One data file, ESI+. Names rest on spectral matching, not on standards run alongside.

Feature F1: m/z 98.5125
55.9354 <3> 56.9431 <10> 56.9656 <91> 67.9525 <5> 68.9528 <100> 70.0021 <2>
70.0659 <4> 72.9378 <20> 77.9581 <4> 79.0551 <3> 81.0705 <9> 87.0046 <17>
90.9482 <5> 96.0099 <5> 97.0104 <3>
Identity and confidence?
Unassigned. Retention 18.9 min. Energy setting: 55.

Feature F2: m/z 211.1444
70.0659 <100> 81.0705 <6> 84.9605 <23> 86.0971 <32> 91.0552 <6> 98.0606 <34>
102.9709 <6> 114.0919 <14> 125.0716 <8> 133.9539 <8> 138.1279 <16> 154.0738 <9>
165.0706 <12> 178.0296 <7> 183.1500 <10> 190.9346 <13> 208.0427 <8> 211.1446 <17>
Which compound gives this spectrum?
Level 3: C11H18N2O2 | [M+H]+ | Cyclo(proline-leucine) or isomer | CC(C)CC1NC(=O)C2CCCN2C1=O. Compound class: Organic acids and derivatives > Carboxylic acids and derivatives. Retention 19.1 min. Energy setting: 55.
Peak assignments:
  211.1446: C11H19N2O2+ (precursor)
  183.1500: C10H19N2O+ loss of CO
  138.1279: C9H16N+ loss of C2H3NO2
  114.0919: C6H12NO+ loss of C5H7NO
  98.0606: C5H8NO+
  86.0971: C5H12N+
  70.0659: C4H8N+

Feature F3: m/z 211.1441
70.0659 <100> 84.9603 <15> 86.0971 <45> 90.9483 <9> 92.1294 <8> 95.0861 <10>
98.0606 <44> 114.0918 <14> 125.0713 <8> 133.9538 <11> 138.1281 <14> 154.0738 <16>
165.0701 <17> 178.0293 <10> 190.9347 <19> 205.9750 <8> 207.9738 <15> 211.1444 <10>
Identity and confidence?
Composition C11H19N2O2+; not identified further. Class: Carboxylic acids and derivatives. (p = 1.00). Retention 19.2 min. Energy setting: 55.
Structure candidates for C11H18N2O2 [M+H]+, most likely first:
  Cyclo(proline-leucine), CC(C)CC1NC(=O)C2CCCN2C1=O: 0.26
  not listed: 0.74
Peak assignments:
  211.1444: C11H19N2O2+ (precursor)
  154.0738: C7H10N2O2+•
  138.1281: C9H16N+ loss of C2H3NO2
  125.0713: C6H9N2O+ loss of C5H10O
  114.0918: C6H12NO+ loss of C5H7NO
  98.0606: C5H8NO+
  95.0861: C7H11+
  86.0971: C5H12N+
  70.0659: C4H8N+

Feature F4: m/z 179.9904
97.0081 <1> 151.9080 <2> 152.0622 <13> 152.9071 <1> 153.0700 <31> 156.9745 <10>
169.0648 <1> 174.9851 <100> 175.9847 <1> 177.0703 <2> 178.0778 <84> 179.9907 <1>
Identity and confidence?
Not annotated. Retention 19.3 min. Energy setting: 55.

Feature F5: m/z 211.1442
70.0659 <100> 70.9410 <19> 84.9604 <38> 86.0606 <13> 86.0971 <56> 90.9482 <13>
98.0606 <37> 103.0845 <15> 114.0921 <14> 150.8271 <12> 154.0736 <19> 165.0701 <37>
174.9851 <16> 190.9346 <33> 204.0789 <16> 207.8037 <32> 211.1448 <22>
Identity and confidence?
Composition C11H19N2O2+; not identified further. Class: Carboxylic acids and derivatives. (p = 1.00). Retention 19.5 min. Energy setting: 55.
Structure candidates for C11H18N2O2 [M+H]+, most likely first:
  Cyclo(proline-leucine), CC(C)CC1NC(=O)C2CCCN2C1=O: 0.19
  not listed: 0.81
Peak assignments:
  211.1448: C11H19N2O2+ (precursor)
  154.0736: C7H10N2O2+•
  114.0921: C6H12NO+ loss of C5H7NO
  98.0606: C5H8NO+
  86.0971: C5H12N+
  86.0606: C4H8NO+
  70.0659: C4H8N+

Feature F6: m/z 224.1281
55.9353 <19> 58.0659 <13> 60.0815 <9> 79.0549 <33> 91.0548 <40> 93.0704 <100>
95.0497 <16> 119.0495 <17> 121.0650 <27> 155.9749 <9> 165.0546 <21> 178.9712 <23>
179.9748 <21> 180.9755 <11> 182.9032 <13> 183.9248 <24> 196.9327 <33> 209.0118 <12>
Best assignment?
Composition C12H18NO3+; not identified further. (p = 0.97). Retention 19.6 min. Energy setting: 55.
Peak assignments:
  165.0546: C9H9O3+ loss of C3H9N
  121.0650: C8H9O+
  119.0495: C8H7O+
  95.0497: C6H7O+
  93.0704: C7H9+
  91.0548: C7H7+
  79.0549: C6H7+
  60.0815: C3H10N+
  58.0659: C3H8N+

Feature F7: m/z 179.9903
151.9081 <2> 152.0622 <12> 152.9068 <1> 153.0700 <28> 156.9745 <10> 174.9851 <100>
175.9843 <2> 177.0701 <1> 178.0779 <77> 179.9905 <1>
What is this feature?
No confident match or formula. Retention 19.7 min. Energy setting: 55.

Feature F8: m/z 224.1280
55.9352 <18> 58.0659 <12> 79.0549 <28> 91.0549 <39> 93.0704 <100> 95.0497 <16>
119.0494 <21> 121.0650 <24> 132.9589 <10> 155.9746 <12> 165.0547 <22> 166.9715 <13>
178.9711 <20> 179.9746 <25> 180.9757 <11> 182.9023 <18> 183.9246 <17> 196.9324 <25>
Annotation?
Composition C12H18NO3+; not identified further. (p = 0.94). Retention 19.8 min. Energy setting: 55.
Peak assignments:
  165.0547: C9H9O3+ loss of C3H9N
  121.0650: C8H9O+
  119.0494: C8H7O+
  95.0497: C6H7O+
  93.0704: C7H9+
  91.0549: C7H7+
  79.0549: C6H7+
  58.0659: C3H8N+

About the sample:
Organism: Bacteroides thetaiotaomicron
Acquired on: Thermo Q-Exactive HF
Study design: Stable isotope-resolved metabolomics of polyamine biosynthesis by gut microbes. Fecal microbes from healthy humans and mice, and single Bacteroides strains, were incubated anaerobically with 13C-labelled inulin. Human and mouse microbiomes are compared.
Treatment: 13C-labelled inulin tracer
Strain: ATCC 29148
Time: 24 h
Material: microbial cells
Method: Fmoc-derivatization-LC-HRMS
Data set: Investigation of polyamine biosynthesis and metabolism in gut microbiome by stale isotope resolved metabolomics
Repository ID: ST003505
